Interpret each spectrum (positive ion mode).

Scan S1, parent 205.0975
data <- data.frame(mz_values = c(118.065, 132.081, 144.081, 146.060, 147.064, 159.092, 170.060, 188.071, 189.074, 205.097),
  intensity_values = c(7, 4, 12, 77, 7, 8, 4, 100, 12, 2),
  label = c("C8H8N+ (loss of C3H5NO2)", "C9H10N+ (loss of C2H3NO2)", "C10H10N+ (loss of CH3NO2)", "C9H8NO+ (loss of C2H5NO)", NA, "C10H11N2+ (loss of CH2O2)", "C11H8NO+ (loss of H2O + NH3)", "C11H10NO2+ (loss of NH3)", NA, "C11H13N2O2+ (precursor)"))
Which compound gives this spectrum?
[M+H]+ of Tryptophan (C11H12N2O2); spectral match. NC(Cc1c[nH]c2ccccc12)C(=O)O Ambiguous: O=C(O)CNCc1c[nH]c2ccccc12 fits too. Compound class: Organoheterocyclic compounds / Indoles and derivatives. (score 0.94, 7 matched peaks). Eluted at 1.1 min.

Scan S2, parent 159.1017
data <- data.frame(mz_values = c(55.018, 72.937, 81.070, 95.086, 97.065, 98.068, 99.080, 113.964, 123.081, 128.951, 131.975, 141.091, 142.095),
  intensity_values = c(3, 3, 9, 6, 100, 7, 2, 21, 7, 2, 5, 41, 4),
  label = c(NA, NA, "C6H9+ (loss of C2H6O3)", "C7H11+ (loss of CH2O2 + H2O)", "C6H9O+ (loss of C2H6O2)", NA, NA, NA, "C8H11O+ (loss of 2 H2O)", NA, NA, "C8H13O2+ (loss of H2O)", NA))
What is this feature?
Ion C8H15O3+, likely [M+H]+ of C8H14O3; structure open. Eluted at 1.2 min.

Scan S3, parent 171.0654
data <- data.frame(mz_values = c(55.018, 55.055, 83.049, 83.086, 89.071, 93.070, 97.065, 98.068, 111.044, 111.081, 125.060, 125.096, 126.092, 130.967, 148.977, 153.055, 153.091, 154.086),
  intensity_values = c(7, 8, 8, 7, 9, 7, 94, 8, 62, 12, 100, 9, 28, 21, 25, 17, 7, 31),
  label = c("C3H3O+", "C4H7+", "C5H7O+ (loss of C3H4O3)", "C6H11+ (loss of C2O4)", NA, "C7H9+ (loss of CH2O4)", "C6H9O+ (loss of C2H2O3)", NA, "C6H7O2+ (loss of C2H4O2)", NA, "C7H9O2+ (loss of CH2O2)", NA, NA, NA, NA, "C8H9O3+ (loss of H2O)", NA, NA))
Which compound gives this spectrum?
Ion C8H11O4+, likely [M+H]+ of C8H10O4; structure open. Eluted at 1.0 min.

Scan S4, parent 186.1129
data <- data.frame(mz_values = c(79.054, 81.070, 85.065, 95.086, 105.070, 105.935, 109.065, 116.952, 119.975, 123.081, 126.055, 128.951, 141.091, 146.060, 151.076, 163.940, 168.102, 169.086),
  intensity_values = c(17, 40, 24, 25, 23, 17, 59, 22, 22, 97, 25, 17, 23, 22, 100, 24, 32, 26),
  label = c("C6H7+", "C6H9+", "C5H9O+", "C7H11+ (loss of C2H5NO3)", "C8H9+ (loss of CH7NO3)", NA, "C7H9O+ (loss of C2H7NO2)", NA, NA, "C8H11O+ (loss of CH5NO2)", NA, NA, "C8H13O2+ (loss of CH3NO)", NA, "C9H11O2+ (loss of H2O + NH3)", NA, "C9H14NO2+ (loss of H2O)", "C9H13O3+ (loss of NH3)"))
Identity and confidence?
The ion is C9H16NO3+. Eluted at 1.2 min.

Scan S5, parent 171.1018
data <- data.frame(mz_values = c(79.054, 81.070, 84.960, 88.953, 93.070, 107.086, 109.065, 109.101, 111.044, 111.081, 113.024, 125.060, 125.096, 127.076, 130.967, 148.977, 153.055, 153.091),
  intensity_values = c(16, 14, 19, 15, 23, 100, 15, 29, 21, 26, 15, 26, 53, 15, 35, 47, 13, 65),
  label = c("C6H7+ (loss of C3H8O3)", "C6H9+ (loss of C3H6O3)", NA, NA, "C7H9+ (loss of C2H6O3)", "C8H11+ (loss of CH2O2 + H2O)", "C7H9O+ (loss of C2H6O2)", "C8H13+ (loss of CH2O3)", "C6H7O2+ (loss of C3H8O)", "C7H11O+ (loss of C2H4O2)", "C5H5O3+ (loss of C4H10)", "C7H9O2+ (loss of C2H6O)", "C8H13O+ (loss of CH2O2)", "C7H11O2+ (loss of C2H4O)", NA, NA, NA, "C9H13O2+ (loss of H2O)"))
Annotation?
The ion is C9H15O3+. Eluted at 1.3 min.

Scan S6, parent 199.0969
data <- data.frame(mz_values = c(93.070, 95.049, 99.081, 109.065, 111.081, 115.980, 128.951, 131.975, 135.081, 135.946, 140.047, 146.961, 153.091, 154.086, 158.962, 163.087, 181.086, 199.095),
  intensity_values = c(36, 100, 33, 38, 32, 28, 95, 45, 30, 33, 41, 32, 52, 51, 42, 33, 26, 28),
  label = c("C7H9+", "C6H7O+", "C6H11O+", "C7H9O+ (loss of C3H6O3)", "C7H11O+ (loss of C3H4O3)", NA, NA, NA, "C9H11O+ (loss of CH2O2 + H2O)", NA, "C7H8O3+•", NA, "C9H13O2+ (loss of CH2O2)", NA, NA, NA, "C10H13O3+ (loss of H2O)", "C10H15O4+ (precursor)"))
What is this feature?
The ion is C10H15O4+. Eluted at 1.1 min.

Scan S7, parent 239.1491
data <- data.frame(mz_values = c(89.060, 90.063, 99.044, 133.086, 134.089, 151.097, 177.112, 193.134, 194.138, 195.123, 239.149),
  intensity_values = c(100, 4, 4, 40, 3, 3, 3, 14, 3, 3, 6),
  label = c("C4H9O2+", NA, "C5H7O2+", "C6H13O3+", NA, NA, NA, NA, NA, NA, "C10H23O6+ (precursor)"))
Annotation?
The ion is C10H23O6+. Possibly formed in the source. Eluted at 1.0 min.

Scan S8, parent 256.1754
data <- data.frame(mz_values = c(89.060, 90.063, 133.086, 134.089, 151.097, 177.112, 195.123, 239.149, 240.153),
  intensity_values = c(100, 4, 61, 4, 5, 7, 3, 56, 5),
  label = c("C4H9O2+ (piece *CCOCCO)", NA, "C6H13O3+ (piece *CCOCCOCCO)", NA, "C6H15O4+ (piece *OCCOCCOCCO)", "C8H17O4+ (piece *CCOCCOCCOCCO)", NA, "C10H23O6+ (loss of NH3)", NA))
Which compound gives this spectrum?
pentaethylene glycol, OCCOCCOCCOCCOCCO; C10H22O6, [M+NH4]+. No standard was run. Likely class: Organooxygen compounds. Eluted at 1.0 min.
Ranked candidates for C10H22O6 [M+NH4]+: pentaethylene glycol, OCCOCCOCCOCCOCCO 91% | none of these 9%

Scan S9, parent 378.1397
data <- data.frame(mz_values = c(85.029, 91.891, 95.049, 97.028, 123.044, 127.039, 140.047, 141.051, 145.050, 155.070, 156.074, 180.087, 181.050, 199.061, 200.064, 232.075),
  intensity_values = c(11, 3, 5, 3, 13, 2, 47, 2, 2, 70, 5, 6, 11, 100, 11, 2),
  label = c("C4H5O2+", NA, "C6H7O+", NA, "C7H7O2+", NA, "C7H8O3+•", NA, NA, "C8H11O3+", NA, "C6H14NO5+", "C9H9O4+", "C9H11O5+", NA, NA))
Best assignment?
[M+NH4]+ of C15H20O10: Glucosyringic acid, COc1cc(C(=O)O)cc(OC)c1OC1OC(CO)C(O)C(O)C1O, or an isomer much like it. Likely class: Tannins. Eluted at 1.0 min.
Ranked candidates for C15H20O10 [M+NH4]+: Glucosyringic acid, COc1cc(C(=O)O)cc(OC)c1OC1OC(CO)C(O)C(O)C1O 40% | Benzoic acid + 1O, 2MeO, O-Hex, COc1cc(C(=O)OC2OC(CO)C(O)C(O)C2O)cc(OC)c1O 12% | none of these 48%

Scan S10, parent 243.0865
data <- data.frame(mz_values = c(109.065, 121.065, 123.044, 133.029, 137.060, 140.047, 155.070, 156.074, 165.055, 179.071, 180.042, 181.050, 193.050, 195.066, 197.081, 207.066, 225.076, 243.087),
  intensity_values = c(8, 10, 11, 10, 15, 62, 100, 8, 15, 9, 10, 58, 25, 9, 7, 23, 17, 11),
  label = c("C7H9O+", "C8H9O+", "C7H7O2+", "C8H5O2+", "C8H9O2+", "C7H8O3+•", "C8H11O3+ (loss of C3H4O3)", NA, "C9H9O3+ (loss of C2H6O3)", "C10H11O3+ (loss of CH2O2 + H2O)", NA, "C9H9O4+ (loss of C2H6O2)", "C10H9O4+ (loss of CH6O2)", "C10H11O4+ (loss of CH4O2)", "C10H13O4+ (loss of CH2O2)", "C11H11O4+ (loss of 2 H2O)", "C11H13O5+ (loss of H2O)", "C11H15O6+ (precursor)"))
What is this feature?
Ion C11H15O6+, likely [M+H]+ of C11H14O6; structure open. Eluted at 1.4 min.
Ranked candidates for C11H14O6 [M+H]+: 2,3-dihydroxy-1-(4-hydroxy-3,5-dimethoxyphenyl)propan-1-one, COc1cc(C(=O)C(O)CO)cc(OC)c1O 48% | methyl 2-hydroxy-2-(4-hydroxy-3,5-dimethoxyphenyl)acetate, COC(=O)C(O)c1cc(OC)c(O)c(OC)c1 4% | none of these 48%

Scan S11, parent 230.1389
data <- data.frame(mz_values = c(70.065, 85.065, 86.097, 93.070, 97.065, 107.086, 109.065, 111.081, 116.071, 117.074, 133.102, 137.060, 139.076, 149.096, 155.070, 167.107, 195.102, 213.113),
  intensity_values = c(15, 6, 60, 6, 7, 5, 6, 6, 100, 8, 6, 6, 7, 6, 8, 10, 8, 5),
  label = c("C4H8N+", "C5H9O+", "C5H12N+", "C7H9+", "C6H9O+", "C8H11+", "C7H9O+", "C7H11O+", "C5H10NO2+", NA, "C10H13+ (loss of CH7NO4)", "C8H9O2+ (loss of C3H11NO2)", "C8H11O2+ (loss of C3H9NO2)", "C10H13O+ (loss of CH7NO3)", "C8H11O3+ (loss of C3H9NO)", "C10H15O2+ (loss of CH5NO2)", "C11H15O3+ (loss of H2O + NH3)", "C11H17O4+ (loss of NH3)"))
Best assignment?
The ion is C11H20NO4+. Likely class: Carboxylic acids and derivatives. Eluted at 1.1 min.

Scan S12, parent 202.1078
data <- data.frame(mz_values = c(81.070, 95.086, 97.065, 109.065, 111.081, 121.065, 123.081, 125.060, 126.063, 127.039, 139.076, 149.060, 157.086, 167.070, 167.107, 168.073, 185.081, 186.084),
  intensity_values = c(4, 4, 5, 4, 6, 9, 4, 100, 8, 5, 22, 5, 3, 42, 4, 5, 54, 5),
  label = c(NA, NA, "C6H9O+", NA, "C7H11O+ (loss of C2H5NO3)", "C8H9O+ (loss of CH7NO3)", NA, "C7H9O2+ (loss of C2H7NO2)", NA, "C6H7O3+ (loss of C3H9NO)", "C8H11O2+ (loss of CH5NO2)", "C9H9O2+ (loss of 2 H2O + NH3)", NA, "C9H11O3+ (loss of H2O + NH3)", NA, NA, "C9H13O4+ (loss of NH3)", NA))
What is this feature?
The ion is C9H16NO4+. Eluted at 1.0 min.

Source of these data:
Sample origin: Homo sapiens
Mass spectrometer: Q Exactive
Study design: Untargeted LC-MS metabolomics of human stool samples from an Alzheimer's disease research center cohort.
Material: stool
Study: U19 Stanford ADRC Samples
Keywords: metabolomics, stool samples
Accession: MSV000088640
